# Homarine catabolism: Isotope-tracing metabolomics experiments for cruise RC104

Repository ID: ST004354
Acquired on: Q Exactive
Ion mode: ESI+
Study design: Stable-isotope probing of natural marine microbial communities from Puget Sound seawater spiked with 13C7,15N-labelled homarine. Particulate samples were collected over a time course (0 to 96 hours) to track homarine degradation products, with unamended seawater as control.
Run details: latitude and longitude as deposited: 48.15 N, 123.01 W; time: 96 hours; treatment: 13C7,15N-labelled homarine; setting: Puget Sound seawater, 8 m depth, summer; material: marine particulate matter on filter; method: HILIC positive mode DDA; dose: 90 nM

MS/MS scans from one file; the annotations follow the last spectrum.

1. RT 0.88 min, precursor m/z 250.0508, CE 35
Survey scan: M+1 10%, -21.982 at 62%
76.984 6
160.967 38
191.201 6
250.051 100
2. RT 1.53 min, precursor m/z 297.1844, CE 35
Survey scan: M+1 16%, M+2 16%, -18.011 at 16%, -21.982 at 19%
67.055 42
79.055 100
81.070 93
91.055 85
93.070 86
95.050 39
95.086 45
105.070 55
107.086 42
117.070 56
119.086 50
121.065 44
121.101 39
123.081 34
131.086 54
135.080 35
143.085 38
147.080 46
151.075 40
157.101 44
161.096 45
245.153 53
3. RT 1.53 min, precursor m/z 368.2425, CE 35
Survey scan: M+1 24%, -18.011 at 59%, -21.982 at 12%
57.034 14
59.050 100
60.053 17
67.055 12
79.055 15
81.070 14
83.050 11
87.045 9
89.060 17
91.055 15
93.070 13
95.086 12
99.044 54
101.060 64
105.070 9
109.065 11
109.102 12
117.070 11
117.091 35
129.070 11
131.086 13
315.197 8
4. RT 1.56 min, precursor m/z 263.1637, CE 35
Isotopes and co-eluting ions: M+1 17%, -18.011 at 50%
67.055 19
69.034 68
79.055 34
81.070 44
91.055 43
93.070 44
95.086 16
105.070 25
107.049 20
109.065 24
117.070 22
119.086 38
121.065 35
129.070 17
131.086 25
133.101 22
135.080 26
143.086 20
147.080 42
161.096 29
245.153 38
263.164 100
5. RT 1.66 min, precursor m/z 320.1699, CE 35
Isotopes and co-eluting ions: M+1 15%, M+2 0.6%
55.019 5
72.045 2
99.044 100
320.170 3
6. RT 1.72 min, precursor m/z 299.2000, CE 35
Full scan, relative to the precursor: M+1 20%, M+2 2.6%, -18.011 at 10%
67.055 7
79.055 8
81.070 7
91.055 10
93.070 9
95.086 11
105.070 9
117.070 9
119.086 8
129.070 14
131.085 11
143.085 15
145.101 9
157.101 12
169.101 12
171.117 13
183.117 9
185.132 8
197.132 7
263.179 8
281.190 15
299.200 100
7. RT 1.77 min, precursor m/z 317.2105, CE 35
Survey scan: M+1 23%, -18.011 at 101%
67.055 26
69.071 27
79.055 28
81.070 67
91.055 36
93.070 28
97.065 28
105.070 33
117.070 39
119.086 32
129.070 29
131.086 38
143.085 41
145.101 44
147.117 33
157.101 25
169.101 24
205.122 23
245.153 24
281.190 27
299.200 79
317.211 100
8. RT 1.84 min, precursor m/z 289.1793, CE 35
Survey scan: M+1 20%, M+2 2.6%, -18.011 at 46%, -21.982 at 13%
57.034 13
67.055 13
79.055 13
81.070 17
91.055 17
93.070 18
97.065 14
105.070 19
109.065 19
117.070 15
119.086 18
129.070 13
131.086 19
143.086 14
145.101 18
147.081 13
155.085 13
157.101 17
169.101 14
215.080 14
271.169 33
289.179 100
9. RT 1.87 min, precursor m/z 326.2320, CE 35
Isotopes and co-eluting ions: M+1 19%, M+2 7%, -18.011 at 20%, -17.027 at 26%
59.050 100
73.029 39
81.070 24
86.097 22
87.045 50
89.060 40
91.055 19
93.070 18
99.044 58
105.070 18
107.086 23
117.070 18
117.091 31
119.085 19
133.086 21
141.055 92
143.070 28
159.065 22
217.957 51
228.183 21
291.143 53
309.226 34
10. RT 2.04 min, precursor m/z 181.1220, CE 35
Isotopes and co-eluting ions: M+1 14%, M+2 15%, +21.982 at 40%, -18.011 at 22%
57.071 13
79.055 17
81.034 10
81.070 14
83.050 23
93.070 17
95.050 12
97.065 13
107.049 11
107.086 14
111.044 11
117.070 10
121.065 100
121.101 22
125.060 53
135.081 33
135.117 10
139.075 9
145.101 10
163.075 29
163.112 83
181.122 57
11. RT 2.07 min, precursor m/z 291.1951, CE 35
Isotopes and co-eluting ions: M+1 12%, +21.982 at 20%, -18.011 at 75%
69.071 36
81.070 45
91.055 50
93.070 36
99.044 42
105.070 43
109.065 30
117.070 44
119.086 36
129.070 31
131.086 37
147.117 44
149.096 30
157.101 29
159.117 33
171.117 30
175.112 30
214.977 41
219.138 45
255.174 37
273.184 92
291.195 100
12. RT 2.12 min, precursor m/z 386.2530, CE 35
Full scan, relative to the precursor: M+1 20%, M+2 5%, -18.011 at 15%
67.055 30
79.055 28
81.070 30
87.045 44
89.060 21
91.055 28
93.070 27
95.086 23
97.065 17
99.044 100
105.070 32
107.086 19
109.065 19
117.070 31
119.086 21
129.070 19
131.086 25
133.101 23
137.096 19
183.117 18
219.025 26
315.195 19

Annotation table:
1 (250.0508): Ion formula C7H17KNO4S+; adduct and structure open. This ion alone may not settle the call. Estimated probability 0.97.
Assigned peaks: 160.967 C3H6KO3S+ (loss of C4H11NO) | 250.051 C7H17KNO4S+ (precursor)
2 (297.1844): Ion formula C20H25O2+; adduct and structure open.
Assigned peaks: 67.055 C5H7+ | 79.055 C6H7+ | 81.070 C6H9+ | 91.055 C7H7+ | 93.070 C7H9+ | 95.050 C6H7O+ | 95.086 C7H11+ | 105.070 C8H9+ | 107.086 C8H11+ | 117.070 C9H9+ | 119.086 C9H11+ | 121.065 C8H9O+ | 121.101 C9H13+ | 123.081 C8H11O+ | 131.086 C10H11+ | 135.080 C9H11O+ | 143.085 C11H11+ | 147.080 C10H11O+ | 151.075 C9H11O2+ | 157.101 C12H13+ | 161.096 C11H13O+ | 245.153 C16H21O2+ (loss of C4H4)
3 (368.2425): Likely formula C20H30O5 ([M+NH4]+, ion C20H34NO5+).
Assigned peaks: 57.034 C3H5O+ | 59.050 C3H7O+ | 67.055 C5H7+ | 79.055 C6H7+ | 81.070 C6H9+ | 83.050 C5H7O+ | 87.045 C4H7O2+ | 91.055 C7H7+ | 93.070 C7H9+ | 95.086 C7H11+ | 99.044 C5H7O2+ | 101.060 C5H9O2+ | 105.070 C8H9+ | 109.065 C7H9O+ | 109.102 C8H13+ | 117.070 C9H9+ | 117.091 C6H13O2+ | 129.070 C10H9+ | 131.086 C10H11+
4 (263.1637): Ion formula C16H23O3+; adduct and structure open.
Assigned peaks: 67.055 C5H7+ | 69.034 C4H5O+ | 79.055 C6H7+ | 81.070 C6H9+ | 91.055 C7H7+ | 93.070 C7H9+ | 95.086 C7H11+ | 105.070 C8H9+ | 107.049 C7H7O+ | 109.065 C7H9O+ | 117.070 C9H9+ | 119.086 C9H11+ | 121.065 C8H9O+ | 129.070 C10H9+ | 131.086 C10H11+ | 133.101 C10H13+ | 135.080 C9H11O+ | 143.086 C11H11+ | 147.080 C10H11O+ | 161.096 C11H13O+ | 245.153 C16H21O2+ (loss of H2O) | 263.164 C16H23O3+ (precursor)
5 (320.1699): Ion formula C14H26NO7+; adduct and structure open.
Assigned peaks: 55.019 C3H3O+ | 99.044 C5H7O2+ | 320.170 C14H26NO7+ (precursor)
6 (299.2000): Ion formula C20H27O2+; adduct and structure open.
Assigned peaks: 67.055 C5H7+ | 79.055 C6H7+ | 81.070 C6H9+ | 91.055 C7H7+ | 93.070 C7H9+ | 95.086 C7H11+ | 105.070 C8H9+ | 117.070 C9H9+ | 119.086 C9H11+ | 129.070 C10H9+ | 131.085 C10H11+ | 143.085 C11H11+ | 145.101 C11H13+ | 157.101 C12H13+ | 169.101 C13H13+ | 171.117 C13H15+ | 183.117 C14H15+ | 185.132 C14H17+ | 197.132 C15H17+ | 263.179 C20H23+ (loss of 2 H2O) | 281.190 C20H25O+ (loss of H2O) | 299.200 C20H27O2+ (precursor)
7 (317.2105): Ion formula C20H29O3+; adduct and structure open.
Assigned peaks: 67.055 C5H7+ | 69.071 C5H9+ | 79.055 C6H7+ | 81.070 C6H9+ | 91.055 C7H7+ | 93.070 C7H9+ | 97.065 C6H9O+ | 105.070 C8H9+ | 117.070 C9H9+ | 119.086 C9H11+ | 129.070 C10H9+ | 131.086 C10H11+ | 143.085 C11H11+ | 145.101 C11H13+ | 147.117 C11H15+ | 157.101 C12H13+ | 169.101 C13H13+ | 205.122 C13H17O2+ | 245.153 C16H21O2+ (loss of C4H8O) | 299.200 C20H27O2+ (loss of H2O) | 317.211 C20H29O3+ (precursor)
Candidates for C20H30O4 [M+H-H2O]+, with the chance of each: CCC(O)C1CC1C1CC2OC2C1C=CCC=CCCCC(=O)O, p=6% | not listed, p=94%
8 (289.1793): Ion formula C18H25O3+; adduct and structure open.
Assigned peaks: 57.034 C3H5O+ | 67.055 C5H7+ | 79.055 C6H7+ | 81.070 C6H9+ | 91.055 C7H7+ | 93.070 C7H9+ | 97.065 C6H9O+ | 105.070 C8H9+ | 109.065 C7H9O+ | 117.070 C9H9+ | 119.086 C9H11+ | 129.070 C10H9+ | 131.086 C10H11+ | 143.086 C11H11+ | 145.101 C11H13+ | 147.081 C10H11O+ | 155.085 C12H11+ | 157.101 C12H13+ | 169.101 C13H13+ | 271.169 C18H23O2+ (loss of H2O) | 289.179 C18H25O3+ (precursor)
9 (326.2320): Ion formula C18H32NO4+; adduct and structure open. Estimated probability 0.96.
Assigned peaks: 59.050 C3H7O+ | 73.029 C3H5O2+ | 81.070 C6H9+ | 87.045 C4H7O2+ | 91.055 C7H7+ | 93.070 C7H9+ | 99.044 C5H7O2+ | 105.070 C8H9+ | 107.086 C8H11+ | 117.070 C9H9+ | 117.091 C6H13O2+ | 119.085 C9H11+ | 141.055 C7H9O3+ | 143.070 C7H11O3+ | 159.065 C7H11O4+
10 (181.1220): Likely formula C11H16O2 ([M+H]+, ion C11H17O2+).
Assigned peaks: 57.071 C4H9+ | 79.055 C6H7+ | 81.034 C5H5O+ | 81.070 C6H9+ | 83.050 C5H7O+ (loss of C6H10O) | 93.070 C7H9+ (loss of C4H8O2) | 95.050 C6H7O+ (loss of C5H10O) | 97.065 C6H9O+ (loss of C5H8O) | 107.049 C7H7O+ (loss of C4H10O) | 107.086 C8H11+ (loss of C3H6O2) | 111.044 C6H7O2+ (loss of C5H10) | 117.070 C9H9+ (loss of C2H8O2) | 121.065 C8H9O+ (loss of C3H8O) | 121.101 C9H13+ (loss of C2H4O2) | 125.060 C7H9O2+ (loss of C4H8) | 135.081 C9H11O+ (loss of C2H6O) | 135.117 C10H15+ (loss of CH2O2) | 139.075 C8H11O2+ (loss of C3H6) | 145.101 C11H13+ (loss of 2 H2O) | 163.112 C11H15O+ (loss of H2O) | 181.122 C11H17O2+ (precursor)
11 (291.1951): Ion formula C18H27O3+; adduct and structure open. Estimated probability 1.00.
Assigned peaks: 69.071 C5H9+ | 81.070 C6H9+ | 91.055 C7H7+ | 93.070 C7H9+ | 99.044 C5H7O2+ | 105.070 C8H9+ | 109.065 C7H9O+ | 117.070 C9H9+ | 119.086 C9H11+ | 129.070 C10H9+ | 131.086 C10H11+ | 147.117 C11H15+ | 149.096 C10H13O+ | 157.101 C12H13+ | 159.117 C12H15+ | 171.117 C13H15+ | 175.112 C12H15O+ | 219.138 C14H19O2+ (loss of C4H8O) | 255.174 C18H23O+ (loss of 2 H2O) | 273.184 C18H25O2+ (loss of H2O) | 291.195 C18H27O3+ (precursor)
12 (386.2530): Ion formula C20H36NO6+; adduct and structure open. Estimated probability 0.97.
Assigned peaks: 67.055 C5H7+ | 79.055 C6H7+ | 81.070 C6H9+ | 87.045 C4H7O2+ | 89.060 C4H9O2+ | 91.055 C7H7+ | 93.070 C7H9+ | 95.086 C7H11+ | 97.065 C6H9O+ | 99.044 C5H7O2+ | 105.070 C8H9+ | 107.086 C8H11+ | 109.065 C7H9O+ | 117.070 C9H9+ | 119.086 C9H11+ | 129.070 C10H9+ | 131.086 C10H11+ | 133.101 C10H13+ | 137.096 C9H13O+ | 183.117 C14H15+ | 315.195 C20H27O3+ (loss of H9NO3)
